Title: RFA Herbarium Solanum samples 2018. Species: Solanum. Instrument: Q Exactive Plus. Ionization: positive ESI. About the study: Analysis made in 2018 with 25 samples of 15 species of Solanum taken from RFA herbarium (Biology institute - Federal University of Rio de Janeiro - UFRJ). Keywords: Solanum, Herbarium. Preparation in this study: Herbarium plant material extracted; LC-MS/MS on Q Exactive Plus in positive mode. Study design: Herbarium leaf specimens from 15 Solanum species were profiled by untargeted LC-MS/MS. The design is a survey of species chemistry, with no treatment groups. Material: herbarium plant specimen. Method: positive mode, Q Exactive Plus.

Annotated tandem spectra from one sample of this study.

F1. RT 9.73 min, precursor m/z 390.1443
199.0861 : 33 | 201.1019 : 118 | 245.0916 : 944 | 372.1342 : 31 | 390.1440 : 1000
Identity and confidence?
Fragments: 245.0916 C13H13N2O3+, 201.1019 C12H13N2O+. Ion C22H20N3O4+, likely [M+H]+ of C22H19N3O4; structure open. (p = 0.74)

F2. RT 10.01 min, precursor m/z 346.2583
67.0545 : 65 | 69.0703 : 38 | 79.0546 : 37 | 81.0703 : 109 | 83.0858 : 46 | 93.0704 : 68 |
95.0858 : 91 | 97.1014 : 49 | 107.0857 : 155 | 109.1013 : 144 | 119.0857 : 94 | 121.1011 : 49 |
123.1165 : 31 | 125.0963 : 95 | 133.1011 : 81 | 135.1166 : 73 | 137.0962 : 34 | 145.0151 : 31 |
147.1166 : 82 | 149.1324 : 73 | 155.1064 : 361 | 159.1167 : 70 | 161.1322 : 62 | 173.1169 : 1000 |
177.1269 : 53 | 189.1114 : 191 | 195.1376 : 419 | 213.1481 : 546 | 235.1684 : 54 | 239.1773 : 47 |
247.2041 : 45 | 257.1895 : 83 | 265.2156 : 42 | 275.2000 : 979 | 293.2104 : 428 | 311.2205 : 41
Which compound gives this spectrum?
Fragments: 275.2000 C18H27O2+, 173.1169 C9H17O3+. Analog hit: FA 18:1;O3 | [M+NH4]+ | delta -2.0157 | -H2. Likely C18H32O5, observed as [M+NH4]+. The link is tentative.

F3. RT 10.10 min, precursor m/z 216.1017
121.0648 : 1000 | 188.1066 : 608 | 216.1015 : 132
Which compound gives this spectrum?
Peaks explained: 188.1066 C12H14NO+, 121.0648 C8H9O+. Ion C13H14NO2+, likely [M+H]+ of C13H13NO2; structure open. (p = 0.98).
Ranked candidates for C13H13NO2 [M+H]+: 21% O=Cc1cccn1CCc1ccc(O)cc1 (in silico); 79% none of these

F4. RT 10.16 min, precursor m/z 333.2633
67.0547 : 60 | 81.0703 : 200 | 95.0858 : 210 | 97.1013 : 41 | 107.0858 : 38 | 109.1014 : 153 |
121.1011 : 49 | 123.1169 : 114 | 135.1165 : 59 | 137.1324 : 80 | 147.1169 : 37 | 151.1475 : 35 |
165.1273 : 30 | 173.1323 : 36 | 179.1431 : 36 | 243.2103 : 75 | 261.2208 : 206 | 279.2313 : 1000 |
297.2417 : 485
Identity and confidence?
Fragment formulas: 297.2417 C18H33O3+, 279.2313 C18H31O2+. Ion C18H37O5+, likely [M+H]+ of C18H36O5; structure open. Class: Fatty Acyls. (p = 0.97)

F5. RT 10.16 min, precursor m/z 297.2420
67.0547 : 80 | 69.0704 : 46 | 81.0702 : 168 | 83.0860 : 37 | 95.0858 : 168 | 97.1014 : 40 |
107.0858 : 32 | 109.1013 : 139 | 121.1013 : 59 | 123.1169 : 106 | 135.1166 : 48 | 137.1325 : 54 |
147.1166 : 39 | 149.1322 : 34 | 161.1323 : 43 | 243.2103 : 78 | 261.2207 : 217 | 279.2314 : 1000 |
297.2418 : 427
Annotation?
Peaks explained: 279.2314 C18H31O2+, 261.2207 C18H29O+, 81.0702 C6H9+. The ion is C18H33O3+. (p = 1.00)

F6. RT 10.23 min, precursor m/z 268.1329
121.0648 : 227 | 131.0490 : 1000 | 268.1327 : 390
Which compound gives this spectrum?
Fragments: 131.0490 C9H7O+, 121.0648 C8H9O+. The ion is C17H18NO2+. Class: Cinnamic acids and derivatives. (p = 1.00)

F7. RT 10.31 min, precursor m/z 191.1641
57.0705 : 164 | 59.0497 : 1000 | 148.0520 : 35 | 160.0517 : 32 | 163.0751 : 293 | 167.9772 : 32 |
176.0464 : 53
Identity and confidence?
Ion C10H23O3+, likely [M+H]+ of C10H22O3; structure open. Class: Organooxygen compounds. (p = 0.93).
Ranked candidates for C10H22O3 [M+H]+: 19% 1-(1-butoxypropan-2-yloxy)propan-2-ol, CCCCOCC(C)OCC(C)O; 3% 2-(2-butoxypropoxy)propan-1-ol, CCCCOC(C)COC(C)CO; 78% none of these

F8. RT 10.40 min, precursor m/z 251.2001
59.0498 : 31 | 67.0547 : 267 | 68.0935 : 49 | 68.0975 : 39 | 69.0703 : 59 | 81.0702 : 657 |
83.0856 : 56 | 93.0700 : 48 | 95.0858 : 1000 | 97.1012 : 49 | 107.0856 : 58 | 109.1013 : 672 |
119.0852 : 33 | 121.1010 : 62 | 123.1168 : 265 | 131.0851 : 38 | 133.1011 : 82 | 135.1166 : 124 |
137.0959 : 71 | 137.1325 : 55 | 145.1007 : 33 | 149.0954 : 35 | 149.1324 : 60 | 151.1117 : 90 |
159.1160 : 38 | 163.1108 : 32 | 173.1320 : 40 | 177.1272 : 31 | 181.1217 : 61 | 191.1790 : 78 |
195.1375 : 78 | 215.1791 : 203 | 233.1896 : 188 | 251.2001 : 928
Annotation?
Fragment formulas: 109.1013 C8H13+, 95.0858 C7H11+. The ion is C16H27O2+. (p = 1.00)

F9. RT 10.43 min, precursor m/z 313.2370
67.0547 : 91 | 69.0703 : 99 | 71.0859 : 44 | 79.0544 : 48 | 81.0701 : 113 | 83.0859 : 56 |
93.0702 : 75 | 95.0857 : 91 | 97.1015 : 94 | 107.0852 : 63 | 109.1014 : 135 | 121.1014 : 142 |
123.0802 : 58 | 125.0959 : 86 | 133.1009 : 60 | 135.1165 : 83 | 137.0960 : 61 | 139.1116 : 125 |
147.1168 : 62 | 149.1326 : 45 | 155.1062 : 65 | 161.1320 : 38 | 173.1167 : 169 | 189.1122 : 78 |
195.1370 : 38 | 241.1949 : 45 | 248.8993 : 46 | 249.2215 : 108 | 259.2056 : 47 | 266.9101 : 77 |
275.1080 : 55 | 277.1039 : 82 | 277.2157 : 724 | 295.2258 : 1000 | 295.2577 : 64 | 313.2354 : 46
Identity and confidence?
Fragments: 295.2258 C18H31O3+, 277.2157 C18H29O2+, 173.1167 C9H17O3+. The ion is C18H33O4+. (p = 1.00)

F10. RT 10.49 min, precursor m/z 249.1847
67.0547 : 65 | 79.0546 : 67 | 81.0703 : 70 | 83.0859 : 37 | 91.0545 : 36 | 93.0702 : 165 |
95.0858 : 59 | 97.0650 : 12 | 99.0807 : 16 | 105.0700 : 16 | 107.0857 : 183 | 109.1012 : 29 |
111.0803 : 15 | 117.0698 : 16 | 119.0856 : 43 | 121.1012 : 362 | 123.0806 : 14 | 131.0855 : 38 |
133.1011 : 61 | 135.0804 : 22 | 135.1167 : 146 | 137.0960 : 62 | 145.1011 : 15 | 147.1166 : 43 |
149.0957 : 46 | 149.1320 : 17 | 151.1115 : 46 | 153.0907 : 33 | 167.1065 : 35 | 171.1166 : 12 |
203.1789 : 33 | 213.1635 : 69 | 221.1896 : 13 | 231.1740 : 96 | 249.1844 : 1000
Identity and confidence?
Fragments: 231.1740 C16H23O+, 135.1167 C10H15+, 121.1012 C9H13+, 107.0857 C8H11+, 93.0702 C7H9+, 81.0703 C6H9+. The ion is C16H25O2+. (p = 1.00)

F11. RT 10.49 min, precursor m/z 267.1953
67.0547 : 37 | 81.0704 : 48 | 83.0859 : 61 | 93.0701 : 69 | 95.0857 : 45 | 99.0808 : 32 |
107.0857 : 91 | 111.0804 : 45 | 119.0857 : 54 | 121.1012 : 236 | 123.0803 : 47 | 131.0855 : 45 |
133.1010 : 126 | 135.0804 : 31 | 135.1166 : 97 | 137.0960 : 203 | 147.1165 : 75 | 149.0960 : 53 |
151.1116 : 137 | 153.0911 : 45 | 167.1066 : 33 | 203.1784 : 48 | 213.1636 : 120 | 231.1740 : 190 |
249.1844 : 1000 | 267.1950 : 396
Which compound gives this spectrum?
Assigned ions: 249.1844 C16H25O2+, 137.0960 C9H13O+, 121.1012 C9H13+. Level 3: related to FA 18:2;O, with -C2H6 (-30.0470 Da). Ion C16H27O3+, neutral C16H26O3. The formula is firmer than the structure.

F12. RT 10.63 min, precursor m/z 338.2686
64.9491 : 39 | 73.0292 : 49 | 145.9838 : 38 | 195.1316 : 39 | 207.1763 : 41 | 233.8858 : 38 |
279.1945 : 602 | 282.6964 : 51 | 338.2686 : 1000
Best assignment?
Fragment formulas: 279.1945 C17H27O3+, 73.0292 C3H5O2+. The ion is C20H36NO3+. (p = 0.94)

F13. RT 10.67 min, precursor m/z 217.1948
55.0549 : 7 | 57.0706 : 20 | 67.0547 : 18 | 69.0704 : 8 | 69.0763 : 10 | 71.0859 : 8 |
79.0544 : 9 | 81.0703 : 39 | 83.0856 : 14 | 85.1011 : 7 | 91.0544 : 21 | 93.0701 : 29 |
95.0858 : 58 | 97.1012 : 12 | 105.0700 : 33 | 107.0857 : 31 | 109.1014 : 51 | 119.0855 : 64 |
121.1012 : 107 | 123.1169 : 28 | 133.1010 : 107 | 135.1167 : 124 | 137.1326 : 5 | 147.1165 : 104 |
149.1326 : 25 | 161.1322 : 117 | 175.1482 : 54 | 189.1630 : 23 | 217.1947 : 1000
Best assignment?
Assigned ions: 161.1322 C12H17+, 135.1167 C10H15+. The ion is C16H25+. (p = 1.00)

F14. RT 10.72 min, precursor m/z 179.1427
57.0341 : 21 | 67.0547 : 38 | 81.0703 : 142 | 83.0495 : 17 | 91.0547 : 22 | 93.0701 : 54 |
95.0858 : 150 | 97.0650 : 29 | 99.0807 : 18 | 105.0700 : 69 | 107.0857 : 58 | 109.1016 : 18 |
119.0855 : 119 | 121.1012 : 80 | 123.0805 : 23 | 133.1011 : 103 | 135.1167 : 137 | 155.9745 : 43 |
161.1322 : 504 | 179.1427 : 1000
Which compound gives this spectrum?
Main product ions: 161.1322 C12H17+, 135.1167 C10H15+, 133.1011 C10H13+, 119.0855 C9H11+, 95.0858 C7H11+, 81.0703 C6H9+. The ion is C12H19O+. (p = 1.00)

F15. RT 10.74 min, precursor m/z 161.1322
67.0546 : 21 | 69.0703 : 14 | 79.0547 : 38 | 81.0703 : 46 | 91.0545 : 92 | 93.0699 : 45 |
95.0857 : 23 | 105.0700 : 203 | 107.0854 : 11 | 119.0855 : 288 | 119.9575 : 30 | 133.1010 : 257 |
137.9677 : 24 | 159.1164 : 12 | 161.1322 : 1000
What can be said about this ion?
The ion is C12H17+. (p = 0.99) Co-elutes with F14, which gives this ion as a fragment: possibly formed in the source.

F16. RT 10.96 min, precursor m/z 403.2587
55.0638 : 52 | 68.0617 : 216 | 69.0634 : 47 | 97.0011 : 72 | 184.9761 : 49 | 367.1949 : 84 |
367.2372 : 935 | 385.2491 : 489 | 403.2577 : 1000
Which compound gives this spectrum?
Ion formula probably C23H35N2O4+. (p = 0.67)

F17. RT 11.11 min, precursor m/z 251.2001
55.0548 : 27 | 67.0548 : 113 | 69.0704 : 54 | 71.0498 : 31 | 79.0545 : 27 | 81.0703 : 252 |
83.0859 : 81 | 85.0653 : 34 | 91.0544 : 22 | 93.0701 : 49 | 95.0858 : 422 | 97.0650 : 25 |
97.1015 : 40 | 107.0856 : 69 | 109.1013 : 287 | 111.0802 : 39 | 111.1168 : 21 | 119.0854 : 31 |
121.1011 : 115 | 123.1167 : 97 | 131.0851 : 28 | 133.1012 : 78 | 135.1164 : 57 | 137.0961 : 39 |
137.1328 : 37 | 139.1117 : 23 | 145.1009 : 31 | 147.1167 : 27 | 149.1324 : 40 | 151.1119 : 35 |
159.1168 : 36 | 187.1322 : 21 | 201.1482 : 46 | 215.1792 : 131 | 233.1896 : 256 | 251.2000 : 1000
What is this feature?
The ion is C16H27O2+. (p = 1.00)

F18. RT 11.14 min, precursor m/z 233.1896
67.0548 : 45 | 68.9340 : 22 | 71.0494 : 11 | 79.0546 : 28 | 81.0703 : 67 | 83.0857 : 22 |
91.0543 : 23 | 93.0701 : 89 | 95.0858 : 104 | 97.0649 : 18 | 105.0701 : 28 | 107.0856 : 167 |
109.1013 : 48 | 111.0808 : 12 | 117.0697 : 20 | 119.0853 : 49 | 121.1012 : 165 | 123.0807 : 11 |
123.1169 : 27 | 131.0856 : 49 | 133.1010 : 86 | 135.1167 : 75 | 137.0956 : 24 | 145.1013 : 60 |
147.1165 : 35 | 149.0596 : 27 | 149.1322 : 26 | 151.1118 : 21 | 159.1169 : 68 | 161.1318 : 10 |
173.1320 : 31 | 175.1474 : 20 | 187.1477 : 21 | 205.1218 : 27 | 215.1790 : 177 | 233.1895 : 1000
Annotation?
Assigned ions: 215.1790 C16H23+, 121.1012 C9H13+, 107.0856 C8H11+, 95.0858 C7H11+. The ion is C16H25O+. (p = 1.00)
